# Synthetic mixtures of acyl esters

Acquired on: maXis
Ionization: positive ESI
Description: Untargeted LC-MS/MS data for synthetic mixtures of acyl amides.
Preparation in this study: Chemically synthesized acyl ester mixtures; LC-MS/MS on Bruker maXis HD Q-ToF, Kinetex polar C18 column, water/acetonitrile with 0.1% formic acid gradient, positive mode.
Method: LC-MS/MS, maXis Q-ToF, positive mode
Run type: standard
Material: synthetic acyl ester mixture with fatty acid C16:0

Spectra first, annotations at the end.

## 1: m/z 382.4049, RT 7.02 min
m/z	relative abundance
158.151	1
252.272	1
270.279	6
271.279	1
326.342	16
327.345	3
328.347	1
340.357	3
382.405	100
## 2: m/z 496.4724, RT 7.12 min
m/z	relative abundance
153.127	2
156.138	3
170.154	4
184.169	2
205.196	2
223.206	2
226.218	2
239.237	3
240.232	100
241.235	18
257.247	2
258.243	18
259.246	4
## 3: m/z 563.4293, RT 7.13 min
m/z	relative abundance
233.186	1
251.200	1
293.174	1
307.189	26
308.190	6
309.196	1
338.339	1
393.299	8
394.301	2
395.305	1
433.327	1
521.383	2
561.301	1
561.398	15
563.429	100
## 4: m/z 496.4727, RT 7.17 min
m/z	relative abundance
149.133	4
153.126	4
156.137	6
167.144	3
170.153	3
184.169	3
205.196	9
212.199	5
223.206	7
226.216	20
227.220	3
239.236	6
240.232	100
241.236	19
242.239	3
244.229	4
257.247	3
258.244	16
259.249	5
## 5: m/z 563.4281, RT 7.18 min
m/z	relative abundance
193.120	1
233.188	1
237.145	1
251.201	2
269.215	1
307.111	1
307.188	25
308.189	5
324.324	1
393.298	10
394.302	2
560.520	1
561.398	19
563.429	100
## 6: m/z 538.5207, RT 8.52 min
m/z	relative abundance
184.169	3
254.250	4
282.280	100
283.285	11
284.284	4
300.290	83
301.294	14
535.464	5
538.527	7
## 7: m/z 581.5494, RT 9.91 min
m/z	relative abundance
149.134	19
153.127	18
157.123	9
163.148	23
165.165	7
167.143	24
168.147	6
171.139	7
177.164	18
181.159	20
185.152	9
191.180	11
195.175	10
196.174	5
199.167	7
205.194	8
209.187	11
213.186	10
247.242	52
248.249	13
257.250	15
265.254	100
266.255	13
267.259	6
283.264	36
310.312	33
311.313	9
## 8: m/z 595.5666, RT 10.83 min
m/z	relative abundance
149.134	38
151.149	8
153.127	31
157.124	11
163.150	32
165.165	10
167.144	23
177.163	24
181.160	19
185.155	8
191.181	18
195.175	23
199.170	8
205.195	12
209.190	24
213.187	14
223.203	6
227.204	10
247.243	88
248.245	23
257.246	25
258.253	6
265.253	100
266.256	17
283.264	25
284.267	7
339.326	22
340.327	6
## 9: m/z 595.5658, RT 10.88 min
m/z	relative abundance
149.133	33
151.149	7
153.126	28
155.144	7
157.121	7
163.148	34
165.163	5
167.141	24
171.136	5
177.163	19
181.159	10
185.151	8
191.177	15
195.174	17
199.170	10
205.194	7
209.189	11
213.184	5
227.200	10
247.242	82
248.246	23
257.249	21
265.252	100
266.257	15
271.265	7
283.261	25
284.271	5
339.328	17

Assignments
1 (382.4049): Ion C25H52NO+, likely [M+H]+ of C25H51NO; structure open.
Assigned peaks: 270.279 C17H36NO+ (C8H16 lost); 326.342 C21H44NO+ (C4H8 lost); 340.357 C22H46NO+ (C3H6 lost); 382.405 C25H52NO+ precursor
2 (496.4724): Ion formula C31H62NO3+; adduct and structure open. Class: Fatty Acyls.
Assigned peaks: 170.154 C10H20NO+; 240.232 C15H30NO+; 258.243 C15H32NO2+
3 (563.4293): Ion C32H60NaO6+, likely [M+Na]+ of C32H60O6; structure open.
Assigned peaks: 251.200 C16H27O2+; 307.189 C16H28NaO4+; 393.299 C24H41O4+ (C8H19NaO2 lost); 563.429 C32H60NaO6+ precursor
4 (496.4727): Ion formula C31H62NO3+; adduct and structure open. Class: Fatty Acyls.
Assigned peaks: 149.133 C11H17+; 156.137 C9H18NO+; 205.196 C15H25+; 223.206 C15H27O+; 226.216 C14H28NO+; 239.236 C16H31O+; 240.232 C15H30NO+
5 (563.4281): Ion C32H60NaO6+, likely [M+Na]+ of C32H60O6; structure open.
Assigned peaks: 193.120 C10H18NaO2+; 237.145 C12H22NaO3+; 307.188 C16H28NaO4+; 563.429 C32H60NaO6+ precursor
6 (538.5207): Ion C34H68NO3+, likely [M+H]+ of C34H67NO3; structure open. Class: Fatty Acyls.
Structure candidates for C34H67NO3 [M+H]+, most likely first: 2-(hexadecanoylamino)ethyl hexadecanoate, CCCCCCCCCCCCCCCC(=O)NCCOC(=O)CCCCCCCCCCCCCCC 0.25; N-hexadecanoyl-N-(2-hydroxyethyl)hexadecanamide, CCCCCCCCCCCCCCCC(=O)N(CCO)C(=O)CCCCCCCCCCCCCCC 0.06; not listed 0.69
Assigned peaks: 282.280 C18H36NO+; 300.290 C18H38NO2+
7 (581.5494): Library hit: CCCCCCCCCCCCCCCCCCCC(OC(=O)CCCCCCCCCCCCCCC)C(=O)O; C37H72O4; [M+H]+. Chain, branch and double-bond positions are not determined.
Assigned peaks: 153.127 C10H17O+; 157.123 C9H17O2+; 163.148 C12H19+; 167.143 C11H19O+; 177.164 C13H21+; 181.159 C12H21O+; 191.180 C14H23+; 195.175 C13H23O+; 247.242 C18H31+
8 (595.5666): Ion formula C38H75O4+; adduct and structure open. Class: Fatty Acyls.
Assigned peaks: 153.127 C10H17O+; 167.144 C11H19O+; 177.163 C13H21+; 195.175 C13H23O+; 199.170 C12H23O2+; 205.195 C15H25+; 209.190 C14H25O+; 247.243 C18H31+; 257.246 C16H33O2+; 265.253 C18H33O+; 283.264 C18H35O2+; 339.326 C22H43O2+
9 (595.5658): C38H74O4, [M+H]+, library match (level 2). SMILES CCCCCCCCCCCCCCCCCCCC(OC(=O)CCCCCCCCCCCCCCCC)C(=O)O Branching and double-bond position are not determined by this spectrum.
Assigned peaks: 149.133 C11H17+; 153.126 C10H17O+; 155.144 C10H19O+; 157.121 C9H17O2+; 163.148 C12H19+; 165.163 C12H21+; 177.163 C13H21+; 181.159 C12H21O+; 195.174 C13H23O+; 205.194 C15H25+; 209.189 C14H25O+; 213.184 C13H25O2+; 227.200 C14H27O2+; 247.242 C18H31+; 265.252 C18H33O+
